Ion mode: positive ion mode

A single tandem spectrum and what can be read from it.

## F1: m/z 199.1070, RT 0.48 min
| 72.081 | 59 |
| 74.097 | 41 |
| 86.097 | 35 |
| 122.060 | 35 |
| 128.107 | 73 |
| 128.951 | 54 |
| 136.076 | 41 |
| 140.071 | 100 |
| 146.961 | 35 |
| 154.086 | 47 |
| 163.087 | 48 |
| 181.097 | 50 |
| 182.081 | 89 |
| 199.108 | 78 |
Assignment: Ion formula C9H15N2O3+; adduct and structure open.
Peaks: 199.108 C9H15N2O3+ (precursor) | 182.081 C9H12NO3+ | 181.097 C9H13N2O2+ | 163.087 C9H11N2O+ | 154.086 C8H12NO2+ | 140.071 C7H10NO2+ | 136.076 C8H10NO+ | 128.107 C7H14NO+ | 122.060 C7H8NO+ | 86.097 C5H12N+ | 74.097 C4H12N+ | 72.081 C4H10N+
